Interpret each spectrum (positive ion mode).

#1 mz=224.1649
53.0391 = 23
57.0701 = 43 C4H9+ (loss of C9H13NO2)
58.0654 = 212 C3H8N+ (loss of C10H14O2)
60.0811 = 109 C3H10N+ (loss of C10H12O2)
79.0544 = 345 C6H7+ (loss of C7H15NO2)
91.0544 = 260 C7H7+ (loss of C6H15NO2)
93.0701 = 1000 C7H9+ (loss of C6H13NO2)
95.0497 = 91 C6H7O+ (loss of C7H15NO)
103.0542 = 34
105.0449 = 70
105.0700 = 149 C8H9+ (loss of C5H13NO2)
119.0494 = 100 C8H7O+ (loss of C5H15NO)
121.0650 = 301 C8H9O+ (loss of C5H13NO)
133.0652 = 122
150.0916 = 550 C9H12NO+ (loss of C4H10O)
165.0549 = 622
200.9731 = 31
206.1545 = 112 C13H20NO+ (loss of H2O)
Identity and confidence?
Ion formula C13H22NO2+; adduct and structure open. Eluted at 3.4 min.

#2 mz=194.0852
58.0655 = 98 C3H8N+ (loss of C4H8O3S)
72.0446 = 819 C3H6NO+ (loss of C4H10O2S)
88.0217 = 179 C3H6NS+ (loss of C4H10O3)
89.0597 = 60 C4H9O2+ (loss of C3H7NOS)
104.0709 = 51 C4H10NO2+ (loss of C3H6OS)
106.0324 = 280 C3H8NOS+ (loss of C4H8O2)
107.0492 = 158 C7H7O+ (loss of H9NO2S)
132.0481 = 1000 C5H10NOS+ (loss of C2H6O2)
135.0442 = 717
176.0921 = 178
What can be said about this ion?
Likely formula C7H15NO3S ([M+H]+, ion C7H16NO3S+). Eluted at 4.0 min.
Candidates for C7H15NO3S [M+H]+, with the chance of each: 0.10 CN(C)C(=S)OCCOCCO (in silico); 0.03 CC(OCCO)SC(=O)N(C)C (in silico); 0.87 not listed

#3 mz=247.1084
118.0652 = 108 C8H8N+ (*c1c[nH]c2ccccc12)
130.0652 = 367 C9H8N+ indolylmethyl (quinolinium)
132.0810 = 340 C9H10N+ (*Cc1c[nH]c2ccccc12)
142.0656 = 59 C10H8N+ (loss of C3H7NO3)
144.0808 = 60 C10H10N+ (loss of C3H5NO3)
146.0603 = 412 C9H8NO+ (loss of C4H7NO2)
159.0920 = 1000 C10H11N2+ tryptophan immonium
160.0770 = 56 C10H10NO+ (loss of C3H5NO2)
170.0602 = 160 C11H8NO+ (loss of C2H7NO2)
187.0870 = 101 C11H11N2O+ (loss of C2H4O2)
188.0708 = 732 C11H10NO2+ (*C(Cc1c[nH]c2ccccc12)C(=O)O)
201.1023 = 564 C12H13N2O+ (loss of CH2O2)
205.0971 = 144 C11H13N2O2+ (loss of C2H2O)
214.1469 = 49
229.0968 = 70 C13H13N2O2+ (loss of H2O)
Annotation?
C13H14N2O3, seen as [M+H]+. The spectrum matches N-Acetyltryptophan, O=C(C)NC(Cc1c[nH]c2ccccc12)C(=O)O (MSI level 2). Belongs to Carboxylic acids and derivatives. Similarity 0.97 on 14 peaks. Eluted at 4.2 min.

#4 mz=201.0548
106.9047 = 29
115.0544 = 396 C9H7+ (loss of C3H2O3)
128.1436 = 95
143.0494 = 226 C10H7O+ (loss of C2H2O2)
159.0443 = 53 C10H7O2+ (loss of C2H2O)
169.1284 = 32
171.0446 = 174 C11H7O2+ (loss of CH2O)
201.0549 = 1000 precursor
Best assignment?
Ion formula C12H9O3+; adduct and structure open. Eluted at 6.3 min.

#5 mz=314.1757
57.0702 = 121 C4H9+
69.0700 = 69 C5H9+
71.0858 = 44 C5H11+
81.0700 = 26
84.0808 = 33
85.1011 = 23
86.0965 = 181 C5H12N+
103.0544 = 350 C8H7+
112.0760 = 207 C6H10NO+
131.0495 = 1000 C9H7O+ (loss of C10H17NO2)
135.0445 = 75 C8H7O2+ (loss of C11H17NO)
138.0918 = 187 C8H12NO+ (loss of C11H12O2)
153.1139 = 21
161.0601 = 304 C10H9O2+ (loss of C9H15NO)
201.0915 = 51 C13H13O2+ (loss of C6H11NO)
314.1757 = 585 precursor
Which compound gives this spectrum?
Ion formula C19H24NO3+; adduct and structure open. Likely class: Benzodioxoles. Eluted at 6.8 min.

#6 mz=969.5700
57.0701 = 220 C4H9+
67.0546 = 53 C5H7+
69.0702 = 45 C5H9+
71.0857 = 152 C5H11+
81.0699 = 54 C6H9+
85.1015 = 108 C6H13+
95.0856 = 89 C7H11+
98.9843 = 173 H4O4P+
103.1132 = 44
109.1015 = 55 C8H13+
155.0106 = 118 C3H8O5P+
164.1908 = 44
296.7804 = 46
313.2745 = 1000 C19H37O3+
318.7961 = 52
343.3226 = 44 C21H43O3+
449.2662 = 138 C22H42O7P+
692.1249 = 54
Annotation?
Ion formula C44H91O18P2+; adduct and structure open. Eluted at 6.8 min.

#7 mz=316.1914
69.0701 = 200
81.0700 = 33 C6H9+
84.0808 = 56 C5H10N+
86.0966 = 628 C5H12N+
112.0762 = 180 C6H10NO+
121.1016 = 43
122.1049 = 25
135.0443 = 1000 C8H7O2+ (loss of C11H19NO)
139.1120 = 68
168.1380 = 46
183.0804 = 27
187.0757 = 46 C12H11O2+ (loss of C7H15NO)
194.1545 = 66 C12H20NO+ (loss of C7H6O2)
203.1281 = 99
204.1321 = 36
213.0921 = 42 C14H13O2+ (loss of C5H13NO)
231.1014 = 43 C14H15O3+ (loss of C5H11N)
316.1911 = 622 precursor
Which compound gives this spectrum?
Tentative: piperettine (C19H25NO3, [M+H]+), C(CCC=Cc1ccc2c(c1)OCO2)CC(=O)N1CCCCC1, or a close isomer. Compound class: Organoheterocyclic compounds > Benzodioxoles. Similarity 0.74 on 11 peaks. Eluted at 6.9 min.

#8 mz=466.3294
55.0545 = 63 C4H7+
56.0496 = 95 C3H6N+
68.9108 = 52
69.0700 = 88 C5H9+
74.0599 = 71 C3H8NO+
84.0808 = 225 C5H10N+
95.0198 = 63
121.0937 = 67
155.0106 = 92 C3H8O5P+
218.2353 = 70
261.8253 = 67
294.3153 = 1000 C20H40N+ (loss of C3H9O6P)
312.3262 = 587 C20H42NO+ (loss of C3H7O5P)
448.3164 = 287
466.3280 = 869 precursor
Annotation?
Likely formula C23H48NO6P ([M+H]+, ion C23H49NO6P+). Likely class: Glycerophospholipids. Eluted at 8.3 min.

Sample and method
Source: Homo sapiens
Instrument: Q Exactive
Clinical group: cystic fibrosis
Treatment: after Trikafta
Project: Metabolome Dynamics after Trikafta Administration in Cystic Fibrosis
Tags: Cystic fibrosis, TRIKAFTA
